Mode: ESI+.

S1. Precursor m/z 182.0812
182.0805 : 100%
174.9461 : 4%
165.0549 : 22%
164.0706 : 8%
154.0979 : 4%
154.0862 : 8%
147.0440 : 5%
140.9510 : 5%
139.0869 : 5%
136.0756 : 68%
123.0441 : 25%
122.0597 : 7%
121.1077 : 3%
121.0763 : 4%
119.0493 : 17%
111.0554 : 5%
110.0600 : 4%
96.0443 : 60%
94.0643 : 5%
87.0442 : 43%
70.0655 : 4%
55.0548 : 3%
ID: Ion formula C9H12NO3+; adduct and structure open. Estimated probability 1.00. Retention 0.5 min.
Peak assignments: 182.0805: C9H12NO3+ (precursor) | 165.0549: C9H9O3+ loss of NH3 | 164.0706: C9H10NO2+ loss of H2O | 154.0862: C8H12NO2+ loss of CO | 147.0440: C9H7O2+ loss of H2O + NH3 | 136.0756: C8H10NO+ loss of CH2O2 | 123.0441: C7H7O2+ loss of C2H5NO | 122.0597: C7H8NO+ loss of C2H4O2 | 119.0493: C8H7O+ loss of CH5NO2 | 110.0600: C6H8NO+ loss of C3H4O2 | 96.0443: C5H6NO+ loss of C4H6O2 | 94.0643: C6H8N+ loss of C3H4O3 | 87.0442: C4H7O2+ loss of C5H5NO | 70.0655: C4H8N+ loss of C5H4O3 | 55.0548: C4H7+ loss of C5H5NO3

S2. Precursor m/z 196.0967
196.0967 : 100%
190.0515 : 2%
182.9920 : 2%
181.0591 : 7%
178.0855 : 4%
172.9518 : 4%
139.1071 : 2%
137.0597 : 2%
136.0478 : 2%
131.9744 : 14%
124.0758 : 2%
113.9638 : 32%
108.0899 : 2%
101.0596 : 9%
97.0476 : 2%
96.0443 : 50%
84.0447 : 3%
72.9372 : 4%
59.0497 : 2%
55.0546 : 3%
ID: Ion formula C10H14NO3+; adduct and structure open. Estimated probability 0.97. Retention 0.5 min.
Possible structures for C10H13NO3 [M+H]+ (probability): 0.15 5-(4-oxo-1-pyridinyl)pentanoic acid, O=C(O)CCCCn1ccc(=O)cc1 | 0.04 O=C([O-])CCCC[n+]1cccc(O)c1 (in silico) | 0.81 other
Peak assignments: 196.0967: C10H14NO3+ (precursor) | 178.0855: C10H12NO2+ loss of H2O | 137.0597: C8H9O2+ loss of C2H5NO | 124.0758: C7H10NO+ loss of C3H4O2 | 101.0596: C5H9O2+ loss of C5H5NO | 96.0443: C5H6NO+ loss of C5H8O2 | 84.0447: C4H6NO+ loss of C6H8O2 | 59.0497: C3H7O+ loss of C7H7NO2 | 55.0546: C4H7+ loss of C6H7NO3

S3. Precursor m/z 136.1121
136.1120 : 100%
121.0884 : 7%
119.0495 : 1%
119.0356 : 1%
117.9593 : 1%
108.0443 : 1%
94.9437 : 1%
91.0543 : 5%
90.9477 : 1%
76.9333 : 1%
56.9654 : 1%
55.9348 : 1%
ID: Ion formula C9H14N+; adduct and structure open. Estimated probability 1.00. Retention 0.8 min.
Peak assignments: 136.1120: C9H14N+ (precursor) | 121.0884: C8H11N+• | 91.0543: C7H7+ loss of C2H7N

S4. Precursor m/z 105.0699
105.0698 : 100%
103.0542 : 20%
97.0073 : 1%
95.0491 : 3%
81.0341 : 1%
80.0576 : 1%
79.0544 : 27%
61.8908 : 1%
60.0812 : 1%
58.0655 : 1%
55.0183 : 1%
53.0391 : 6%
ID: Ion formula C8H9+; adduct and structure open. Estimated probability 1.00. Retention 0.8 min.
Peak assignments: 105.0698: C8H9+ (precursor) | 79.0544: C6H7+ loss of C2H2 | 53.0391: C4H5+ loss of C4H4

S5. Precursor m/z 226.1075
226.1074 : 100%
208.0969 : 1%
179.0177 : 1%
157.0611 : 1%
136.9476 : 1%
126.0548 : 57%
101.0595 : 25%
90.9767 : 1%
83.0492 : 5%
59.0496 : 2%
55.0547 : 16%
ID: Ion formula probably C11H16NO4+. Estimated probability 0.63. Retention 0.9 min.
Possible structures for C11H15NO4 [M+H]+ (probability): 0.35 5-(3-hydroxy-2-methyl-4-oxo-1-pyridinyl)pentanoic acid, Cc1c(O)c(=O)ccn1CCCCC(=O)O | 0.65 other
Peak assignments: 226.1074: C11H16NO4+ (precursor) | 126.0548: C6H8NO2+ loss of C5H8O2 | 101.0595: C5H9O2+ loss of C6H7NO2 | 83.0492: C5H7O+ loss of C6H9NO3 | 55.0547: C4H7+ loss of C7H9NO4

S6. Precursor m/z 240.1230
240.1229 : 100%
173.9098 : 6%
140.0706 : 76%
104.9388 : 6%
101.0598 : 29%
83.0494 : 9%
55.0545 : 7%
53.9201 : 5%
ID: Ion formula C12H18NO4+; adduct and structure open. Estimated probability 0.99. Retention 1.0 min.
Possible structures for C12H17NO4 [M+H]+ (probability): 0.17 CCc1c(O)c(=O)ccn1CCCCC(=O)O (in silico) | 0.83 other
Peak assignments: 240.1229: C12H18NO4+ (precursor) | 140.0706: C7H10NO2+ loss of C5H8O2 | 101.0598: C5H9O2+ loss of C7H9NO2 | 83.0494: C5H7O+ loss of C7H11NO3 | 55.0545: C4H7+ loss of C8H11NO4

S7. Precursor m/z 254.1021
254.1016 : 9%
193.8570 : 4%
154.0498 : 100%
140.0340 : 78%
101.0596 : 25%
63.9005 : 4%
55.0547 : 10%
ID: Ion formula C12H16NO5+; adduct and structure open. Class: Pyridines and derivatives. Estimated probability 0.99. Retention 1.1 min.
Peak assignments: 254.1016: C12H16NO5+ (precursor) | 154.0498: C7H8NO3+ loss of C5H8O2 | 140.0340: C6H6NO3+ loss of C6H10O2 | 101.0596: C5H9O2+ loss of C7H7NO3 | 55.0547: C4H7+ loss of C8H9NO5

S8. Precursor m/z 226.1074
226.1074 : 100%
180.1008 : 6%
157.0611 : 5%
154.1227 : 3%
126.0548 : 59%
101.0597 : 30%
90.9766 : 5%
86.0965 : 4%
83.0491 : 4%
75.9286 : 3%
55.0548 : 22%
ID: Ion formula probably C11H16NO4+. Estimated probability 0.63. Retention 1.2 min.
Possible structures for C11H15NO4 [M+H]+ (probability): 0.35 5-(3-hydroxy-2-methyl-4-oxo-1-pyridinyl)pentanoic acid, Cc1c(O)c(=O)ccn1CCCCC(=O)O | 0.65 other
Peak assignments: 226.1074: C11H16NO4+ (precursor) | 180.1008: C10H14NO2+ loss of CH2O2 | 154.1227: C9H16NO+ loss of C2O3 | 126.0548: C6H8NO2+ loss of C5H8O2 | 101.0597: C5H9O2+ loss of C6H7NO2 | 86.0965: C5H12N+ loss of C6H4O4 | 83.0491: C5H7O+ loss of C6H9NO3 | 55.0548: C4H7+ loss of C7H9NO4

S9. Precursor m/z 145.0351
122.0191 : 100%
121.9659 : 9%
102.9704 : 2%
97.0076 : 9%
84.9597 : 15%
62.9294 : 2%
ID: Not annotated. Retention 1.6 min.

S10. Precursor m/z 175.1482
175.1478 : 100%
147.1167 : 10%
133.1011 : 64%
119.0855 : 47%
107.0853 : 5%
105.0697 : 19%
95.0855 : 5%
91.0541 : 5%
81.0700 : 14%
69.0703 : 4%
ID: Ion formula C13H19+; adduct and structure open. Estimated probability 1.00. Retention 2.6 min.
Peak assignments: 175.1478: C13H19+ (precursor) | 147.1167: C11H15+ loss of C2H4 | 133.1011: C10H13+ loss of C3H6 | 119.0855: C9H11+ loss of C4H8 | 107.0853: C8H11+ loss of C5H8 | 105.0697: C8H9+ loss of C5H10 | 95.0855: C7H11+ loss of C6H8 | 91.0541: C7H7+ loss of C6H12 | 81.0700: C6H9+ loss of C7H10 | 69.0703: C5H9+ loss of C8H10

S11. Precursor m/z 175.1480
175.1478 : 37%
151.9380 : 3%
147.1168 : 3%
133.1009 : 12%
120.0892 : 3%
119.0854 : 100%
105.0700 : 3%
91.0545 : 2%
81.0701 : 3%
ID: Ion formula C13H19+; adduct and structure open. Estimated probability 1.00. Retention 2.9 min.
Possible structures for C13H20O [M+H-H2O]+ (probability): 0.12 2,5,5-trimethyl-1,3,6,7-tetrahydronaphthalen-2-ol, CC1(O)CC=C2C(=CCCC2(C)C)C1 | 0.03 CC1=CC2=CC(O)CC(C)(C)C2CC1 (in silico) | 0.85 other
Peak assignments: 175.1478: C13H19+ (precursor) | 133.1009: C10H13+ loss of C3H6 | 119.0854: C9H11+ loss of C4H8

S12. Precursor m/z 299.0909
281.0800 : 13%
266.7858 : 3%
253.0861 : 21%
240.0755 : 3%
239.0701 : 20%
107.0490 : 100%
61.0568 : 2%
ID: Ion formula C17H15O5+; adduct and structure open. Estimated probability 1.00. Retention 3.5 min.
Peak assignments: 281.0800: C17H13O4+ loss of H2O | 253.0861: C16H13O3+ loss of CH2O2 | 239.0701: C15H11O3+ loss of C2H4O2 | 107.0490: C7H7O+ loss of C10H8O4

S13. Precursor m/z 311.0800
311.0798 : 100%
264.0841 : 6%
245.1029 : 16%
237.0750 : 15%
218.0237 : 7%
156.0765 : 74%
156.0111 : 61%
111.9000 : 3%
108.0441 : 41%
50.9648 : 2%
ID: C12H14N4O4S, seen as [M+H]+. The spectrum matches Sulfadimethoxine, c1cc(N)ccc1S(=O)(=O)Nc1cc(OC)nc(OC)n1 (MSI level 2). Regioisomers cannot be ruled out by MS2. Compound class: Benzenoids / Benzene and substituted derivatives. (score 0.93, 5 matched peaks). Retention 3.8 min.
Peak assignments: 311.0798: C12H15N4O4S+ (precursor) | 245.1029: C12H13N4O2+ loss of H2O2S | 218.0237: C6H8N3O4S+ loss of C6H7N | 156.0765: C6H10N3O2+ loss of C6H5NO2S | 156.0111: C6H6NO2S+ loss of C6H9N3O2 | 108.0441: C6H6NO+

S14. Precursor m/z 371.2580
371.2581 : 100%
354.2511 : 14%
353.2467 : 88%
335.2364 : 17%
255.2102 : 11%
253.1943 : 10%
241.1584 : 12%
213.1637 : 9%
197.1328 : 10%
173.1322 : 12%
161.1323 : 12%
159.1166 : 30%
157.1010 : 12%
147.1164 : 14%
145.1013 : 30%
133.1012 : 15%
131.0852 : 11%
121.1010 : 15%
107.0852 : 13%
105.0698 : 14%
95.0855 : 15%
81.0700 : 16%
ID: Ion formula C24H35O3+; adduct and structure open. Class: Steroids and steroid derivatives. Estimated probability 1.00. Retention 3.9 min.
Peak assignments: 371.2581: C24H35O3+ (precursor) | 353.2467: C24H33O2+ loss of H2O | 335.2364: C24H31O+ loss of 2 H2O | 255.2102: C19H27+ loss of C5H8O3 | 253.1943: C19H25+ loss of C5H10O3 | 241.1584: C17H21O+ loss of C7H14O2 | 213.1637: C16H21+ loss of C8H14O3 | 197.1328: C15H17+ loss of C9H18O3 | 173.1322: C13H17+ loss of C11H18O3 | 161.1323: C12H17+ | 159.1166: C12H15+ | 157.1010: C12H13+ | 147.1164: C11H15+ | 145.1013: C11H13+ | 133.1012: C10H13+ | 131.0852: C10H11+ | 121.1010: C9H13+ | 107.0852: C8H11+ | 105.0698: C8H9+ | 95.0855: C7H11+ | 81.0700: C6H9+

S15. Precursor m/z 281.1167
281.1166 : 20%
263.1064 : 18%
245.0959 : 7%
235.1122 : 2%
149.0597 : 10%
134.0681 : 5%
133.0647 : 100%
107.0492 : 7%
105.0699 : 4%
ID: Ion formula C18H17O3+; adduct and structure open. Class: Furanoid lignans. Estimated probability 0.98. Retention 4.2 min.
Peak assignments: 281.1166: C18H17O3+ (precursor) | 263.1064: C18H15O2+ loss of H2O | 245.0959: C18H13O+ loss of 2 H2O | 149.0597: C9H9O2+ loss of C9H8O | 133.0647: C9H9O+ loss of C9H8O2 | 107.0492: C7H7O+ loss of C11H10O2

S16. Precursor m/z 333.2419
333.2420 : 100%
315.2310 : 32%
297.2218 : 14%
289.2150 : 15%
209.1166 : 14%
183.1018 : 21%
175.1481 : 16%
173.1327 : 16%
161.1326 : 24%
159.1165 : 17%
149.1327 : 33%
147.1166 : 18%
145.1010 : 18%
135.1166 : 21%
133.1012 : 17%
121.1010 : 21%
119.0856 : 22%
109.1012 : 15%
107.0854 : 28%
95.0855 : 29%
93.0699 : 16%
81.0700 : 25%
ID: Level 3: related to the [M+H-H2O]+ ion of ChenoDeoxyCholic acid, CC(CCC(=O)O)C1CCC2C3C(O)CC4CC(O)CCC4(C)C3CCC12C, with -C3H6 (-42.0470 Da). 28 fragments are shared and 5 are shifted. That gives C21H33O3+. Treat the relationship as a lead only. Retention 4.3 min.
Peak assignments: 333.2420: C21H33O3+ (precursor) | 315.2310: C21H31O2+ loss of H2O | 297.2218: C21H29O+ loss of 2 H2O | 175.1481: C13H19+ loss of C8H14O3 | 173.1327: C13H17+ loss of C8H16O3 | 161.1326: C12H17+ loss of C9H16O3 | 159.1165: C12H15+ loss of C9H18O3 | 149.1327: C11H17+ loss of C10H16O3 | 147.1166: C11H15+ loss of C10H18O3 | 145.1010: C11H13+ loss of C10H20O3 | 135.1166: C10H15+ loss of C11H18O3 | 133.1012: C10H13+ | 121.1010: C9H13+ | 119.0856: C9H11+ | 109.1012: C8H13+ | 107.0854: C8H11+ | 95.0855: C7H11+ | 93.0699: C7H9+ | 81.0700: C6H9+

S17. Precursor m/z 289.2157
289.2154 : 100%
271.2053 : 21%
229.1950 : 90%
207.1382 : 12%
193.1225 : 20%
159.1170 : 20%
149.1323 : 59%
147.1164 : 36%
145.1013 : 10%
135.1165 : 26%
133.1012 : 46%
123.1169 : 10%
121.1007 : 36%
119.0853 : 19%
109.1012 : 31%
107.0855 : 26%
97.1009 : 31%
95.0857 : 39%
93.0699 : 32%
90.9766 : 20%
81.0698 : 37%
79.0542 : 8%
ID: Ion formula C19H29O2+; adduct and structure open. Estimated probability 1.00. Retention 4.3 min.
Peak assignments: 289.2154: C19H29O2+ (precursor) | 271.2053: C19H27O+ loss of H2O | 229.1950: C17H25+ loss of C2H4O2 | 207.1382: C13H19O2+ loss of C6H10 | 193.1225: C12H17O2+ loss of C7H12 | 159.1170: C12H15+ loss of C7H14O2 | 149.1323: C11H17+ loss of C8H12O2 | 147.1164: C11H15+ loss of C8H14O2 | 145.1013: C11H13+ loss of C8H16O2 | 135.1165: C10H15+ loss of C9H14O2 | 133.1012: C10H13+ loss of C9H16O2 | 123.1169: C9H15+ loss of C10H14O2 | 121.1007: C9H13+ loss of C10H16O2 | 119.0853: C9H11+ loss of C10H18O2 | 109.1012: C8H13+ loss of C11H16O2 | 107.0855: C8H11+ loss of C11H18O2 | 97.1009: C7H13+ loss of C12H16O2 | 95.0857: C7H11+ loss of C12H18O2 | 93.0699: C7H9+ loss of C12H20O2 | 81.0698: C6H9+ | 79.0542: C6H7+

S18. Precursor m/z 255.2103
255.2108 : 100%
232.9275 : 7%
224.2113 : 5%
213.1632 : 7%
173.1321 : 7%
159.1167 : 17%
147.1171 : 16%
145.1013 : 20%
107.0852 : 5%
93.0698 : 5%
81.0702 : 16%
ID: Ion formula C19H27+; adduct and structure open. Class: Steroids and steroid derivatives. Estimated probability 1.00. Retention 4.4 min.
Peak assignments: 255.2108: C19H27+ (precursor) | 213.1632: C16H21+ loss of C3H6 | 173.1321: C13H17+ loss of C6H10 | 159.1167: C12H15+ loss of C7H12 | 147.1171: C11H15+ loss of C8H12 | 145.1013: C11H13+ loss of C8H14 | 107.0852: C8H11+ loss of C11H16 | 93.0698: C7H9+ loss of C12H18 | 81.0702: C6H9+ loss of C13H18

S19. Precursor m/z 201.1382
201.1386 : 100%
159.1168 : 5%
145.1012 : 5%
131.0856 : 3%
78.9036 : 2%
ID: Best structure, with high confidence: tetrahydrozoline, c1ccc2c(c1)CCCC2C1=NCCN1 (C13H16N2, [M+H]+). Class: Tetralins. Estimated probability 0.90. Retention 4.7 min.
Possible structures for C13H16N2 [M+H]+ (probability): 0.90 tetrahydrozoline, c1ccc2c(c1)CCCC2C1=NCCN1 | 0.10 other
Peak assignments: 201.1386: C13H17N2+ (precursor) | 159.1168: C12H15+ loss of CH2N2 | 145.1012: C11H13+ loss of C2H4N2 | 131.0856: C10H11+ loss of C3H6N2

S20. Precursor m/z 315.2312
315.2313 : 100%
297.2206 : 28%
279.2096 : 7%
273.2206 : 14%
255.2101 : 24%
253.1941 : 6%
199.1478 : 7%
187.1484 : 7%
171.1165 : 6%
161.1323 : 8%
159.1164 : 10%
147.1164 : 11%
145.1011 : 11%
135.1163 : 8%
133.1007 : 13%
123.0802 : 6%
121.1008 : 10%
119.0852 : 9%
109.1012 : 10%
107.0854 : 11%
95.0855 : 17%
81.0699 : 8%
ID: Ion formula C21H31O2+; adduct and structure open. Class: Steroids and steroid derivatives. Estimated probability 1.00. Retention 4.8 min.
Peak assignments: 315.2313: C21H31O2+ (precursor) | 297.2206: C21H29O+ loss of H2O | 279.2096: C21H27+ loss of 2 H2O | 273.2206: C19H29O+ loss of C2H2O | 255.2101: C19H27+ loss of C2H4O2 | 253.1941: C19H25+ loss of C2H6O2 | 199.1478: C15H19+ loss of C6H12O2 | 187.1484: C14H19+ loss of C7H12O2 | 171.1165: C13H15+ loss of C8H16O2 | 161.1323: C12H17+ loss of C9H14O2 | 159.1164: C12H15+ loss of C9H16O2 | 147.1164: C11H15+ loss of C10H16O2 | 145.1011: C11H13+ loss of C10H18O2 | 135.1163: C10H15+ loss of C11H16O2 | 133.1007: C10H13+ loss of C11H18O2 | 123.0802: C8H11O+ loss of C13H20O | 121.1008: C9H13+ loss of C12H18O2 | 119.0852: C9H11+ loss of C12H20O2 | 109.1012: C8H13+ | 107.0854: C8H11+ | 95.0855: C7H11+ | 81.0699: C6H9+

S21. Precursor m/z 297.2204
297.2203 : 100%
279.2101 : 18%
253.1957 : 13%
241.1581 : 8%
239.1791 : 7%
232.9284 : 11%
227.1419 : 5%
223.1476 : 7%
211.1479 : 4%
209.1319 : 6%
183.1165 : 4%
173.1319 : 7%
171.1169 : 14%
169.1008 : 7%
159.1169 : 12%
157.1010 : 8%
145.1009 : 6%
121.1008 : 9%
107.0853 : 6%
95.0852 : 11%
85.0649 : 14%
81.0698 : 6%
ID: Ion formula C21H29O+; adduct and structure open. Class: Steroids and steroid derivatives. Estimated probability 0.96. Retention 4.8 min.
Peak assignments: 297.2203: C21H29O+ (precursor) | 279.2101: C21H27+ loss of H2O | 253.1957: C19H25+ loss of C2H4O | 241.1581: C17H21O+ loss of C4H8 | 239.1791: C18H23+ loss of C3H6O | 227.1419: C16H19O+ loss of C5H10 | 223.1476: C17H19+ loss of C4H10O | 211.1479: C16H19+ loss of C5H10O | 209.1319: C16H17+ loss of C5H12O | 183.1165: C14H15+ loss of C7H14O | 173.1319: C13H17+ loss of C8H12O | 171.1169: C13H15+ loss of C8H14O | 169.1008: C13H13+ loss of C8H16O | 159.1169: C12H15+ loss of C9H14O | 157.1010: C12H13+ loss of C9H16O | 145.1009: C11H13+ loss of C10H16O | 121.1008: C9H13+ loss of C12H16O | 107.0853: C8H11+ loss of C13H18O | 95.0852: C7H11+ | 85.0649: C5H9O+ | 81.0698: C6H9+

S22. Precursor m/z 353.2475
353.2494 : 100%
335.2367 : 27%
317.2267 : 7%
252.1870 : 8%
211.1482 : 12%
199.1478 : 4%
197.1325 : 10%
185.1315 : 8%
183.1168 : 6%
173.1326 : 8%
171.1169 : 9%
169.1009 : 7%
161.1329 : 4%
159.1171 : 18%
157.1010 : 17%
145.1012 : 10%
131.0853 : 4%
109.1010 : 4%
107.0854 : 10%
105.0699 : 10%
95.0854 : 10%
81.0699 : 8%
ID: Ion formula C24H33O2+; adduct and structure open. Class: Steroids and steroid derivatives. Estimated probability 0.99. Retention 4.8 min.
Peak assignments: 353.2494: C24H33O2+ (precursor) | 335.2367: C24H31O+ loss of H2O | 317.2267: C24H29+ loss of 2 H2O | 252.1870: C19H24+• | 211.1482: C16H19+ loss of C8H14O2 | 199.1478: C15H19+ loss of C9H14O2 | 197.1325: C15H17+ loss of C9H16O2 | 185.1315: C14H17+ loss of C10H16O2 | 183.1168: C14H15+ loss of C10H18O2 | 173.1326: C13H17+ loss of C11H16O2 | 171.1169: C13H15+ loss of C11H18O2 | 169.1009: C13H13+ loss of C11H20O2 | 161.1329: C12H17+ loss of C12H16O2 | 159.1171: C12H15+ loss of C12H18O2 | 157.1010: C12H13+ loss of C12H20O2 | 145.1012: C11H13+ | 131.0853: C10H11+ | 109.1010: C8H13+ | 107.0854: C8H11+ | 105.0699: C8H9+ | 95.0854: C7H11+ | 81.0699: C6H9+

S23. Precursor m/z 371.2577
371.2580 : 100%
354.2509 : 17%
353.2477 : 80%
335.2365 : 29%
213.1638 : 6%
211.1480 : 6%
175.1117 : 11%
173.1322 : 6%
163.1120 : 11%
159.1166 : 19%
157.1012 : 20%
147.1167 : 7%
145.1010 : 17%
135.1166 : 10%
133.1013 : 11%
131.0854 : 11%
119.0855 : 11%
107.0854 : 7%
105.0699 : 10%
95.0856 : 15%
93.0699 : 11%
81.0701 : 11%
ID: Ion formula C24H35O3+; adduct and structure open. Class: Steroids and steroid derivatives. Estimated probability 1.00. Retention 4.8 min.
Peak assignments: 371.2580: C24H35O3+ (precursor) | 353.2477: C24H33O2+ loss of H2O | 335.2365: C24H31O+ loss of 2 H2O | 213.1638: C16H21+ loss of C8H14O3 | 211.1480: C16H19+ loss of C8H16O3 | 175.1117: C12H15O+ loss of C12H20O2 | 173.1322: C13H17+ loss of C11H18O3 | 163.1120: C11H15O+ | 159.1166: C12H15+ | 157.1012: C12H13+ | 147.1167: C11H15+ | 145.1010: C11H13+ | 135.1166: C10H15+ | 133.1013: C10H13+ | 131.0854: C10H11+ | 119.0855: C9H11+ | 107.0854: C8H11+ | 105.0699: C8H9+ | 95.0856: C7H11+ | 93.0699: C7H9+ | 81.0701: C6H9+

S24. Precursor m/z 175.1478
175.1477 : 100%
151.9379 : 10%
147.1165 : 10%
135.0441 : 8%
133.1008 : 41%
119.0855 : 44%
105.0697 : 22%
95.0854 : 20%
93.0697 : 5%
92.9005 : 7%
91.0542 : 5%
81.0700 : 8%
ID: Ion formula C13H19+; adduct and structure open. Estimated probability 1.00. Retention 4.9 min.
Peak assignments: 175.1477: C13H19+ (precursor) | 147.1165: C11H15+ loss of C2H4 | 133.1008: C10H13+ loss of C3H6 | 119.0855: C9H11+ loss of C4H8 | 105.0697: C8H9+ loss of C5H10 | 95.0854: C7H11+ loss of C6H8 | 93.0697: C7H9+ loss of C6H10 | 91.0542: C7H7+ loss of C6H12 | 81.0700: C6H9+ loss of C7H10

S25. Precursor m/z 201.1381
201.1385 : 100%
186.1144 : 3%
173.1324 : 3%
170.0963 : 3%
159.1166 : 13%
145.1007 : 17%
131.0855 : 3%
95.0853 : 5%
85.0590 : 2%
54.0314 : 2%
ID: Likely formula C13H16N2 ([M+H]+, ion C13H17N2+). Estimated probability 0.86. Retention 5.0 min.
Peak assignments: 201.1385: C13H17N2+ (precursor) | 186.1144: C12H14N2+• | 170.0963: C12H12N+ loss of CH5N | 159.1166: C12H15+ loss of CH2N2 | 145.1007: C11H13+ loss of C2H4N2 | 131.0855: C10H11+ loss of C3H6N2 | 95.0853: C7H11+ loss of C6H6N2

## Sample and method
Species: Rattus
Instrument: Q Exactive
Preparation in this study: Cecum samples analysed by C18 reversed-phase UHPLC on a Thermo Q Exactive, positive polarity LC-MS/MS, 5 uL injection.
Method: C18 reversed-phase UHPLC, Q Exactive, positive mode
Material: cecum
Project: SEED - Rat Cecum
Keywords: SEED, CMI, rat, cecum
MassIVE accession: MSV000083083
